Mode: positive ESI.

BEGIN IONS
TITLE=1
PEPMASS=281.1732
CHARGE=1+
81.0695 7 C6H9+
95.0847 7 C7H11+
119.0847 6 C9H11+
121.1003 5 C9H13+
137.0584 5 C8H9O2+
139.0736 5
147.1162 5 C11H15+
151.9738 4
161.0953 6 C11H13O+
161.1316 5 C12H17+
165.0906 9 C10H13O2+
171.1160 5
179.1059 19 C11H15O2+
185.1317 4
189.1269 6 C13H17O+ (C3H8O3 lost)
203.1419 8 C14H19O+ (C2H6O3 lost)
207.0638 6
207.1366 31 C13H19O2+ (C3H6O2 lost)
221.1526 6 C14H21O2+ (C2H4O2 lost)
231.1374 7 C15H19O2+ (CH6O2 lost)
235.0480 4
249.1474 100 C15H21O3+ (CH4O lost)
263.1632 6 C16H23O3+ (H2O lost)
278.3419 4
281.1774 32
END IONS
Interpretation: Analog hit: Methyl jasmonate | CCC=CCC1C(=O)CCC1CC(=O)OC | [M+H]+ | delta +56.0262 | +C3H4O. Ion C16H25O4+, neutral C16H24O4. The scaffold is a hypothesis. Retention time: 9.5 min.

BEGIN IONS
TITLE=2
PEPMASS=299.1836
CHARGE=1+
88.0212 6
165.0906 10 C10H13O2+
165.1271 4 C11H17O+
207.1370 25 C13H19O2+ (C3H8O3 lost)
249.1474 100 C15H21O3+ (CH6O2 lost)
281.1733 41 C16H25O4+ (H2O lost)
END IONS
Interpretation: Composition C16H27O5+; not identified further. Estimated probability 1.00. Retention time: 9.5 min.

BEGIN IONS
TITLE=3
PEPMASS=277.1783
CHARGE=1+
81.0794 3
82.8882 3
107.0848 4 C8H11+
119.0851 4 C9H11+
133.1007 7 C10H13+
153.8284 3
157.1008 6 C12H13+
161.0961 6 C11H13O+
165.0540 3 C9H9O3+
171.1165 5 C13H15+
175.1105 3 C12H15O+
185.0949 3
189.0905 6 C12H13O2+ (C5H12O lost)
199.1109 6 C14H15O+ (C3H10O2 lost)
199.1467 4 C15H19+ (C2H6O3 lost)
203.1053 11 C13H15O2+ (C4H10O lost)
203.1418 6 C14H19O+ (C3H6O2 lost)
207.0645 4
217.1221 3 C14H17O2+ (C3H8O lost)
217.1576 31 C15H21O+ (C2H4O2 lost)
245.1150 5
245.1528 12 C16H21O2+ (CH4O lost)
277.1781 100 C17H25O3+ precursor
END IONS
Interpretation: Composition C17H25O3+; not identified further. Estimated probability 0.97. Retention time: 9.5 min.
Chance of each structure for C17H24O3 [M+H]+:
- C=C1C(=O)CC2(C)C3CCC(C(=O)OC)C12CC3(C)C, p=17%
- none of these, p=83%

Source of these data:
Source given for the study: environmental samples
Acquired on: Q Exactive
Study design: Non-targeted LC-MS/MS of dissolved organic matter extracted from Amazon rain-forest soil water. Samples appear to be taken at several sites, replicate plots and depths or times, alongside blanks and QC runs.
Method: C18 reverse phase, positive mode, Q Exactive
Setting: Amazon rain-forest soil
Extract: solid phase extraction (PPL), methanol
Material: soil dissolved organic matter
Project: Soil DOM
Tags: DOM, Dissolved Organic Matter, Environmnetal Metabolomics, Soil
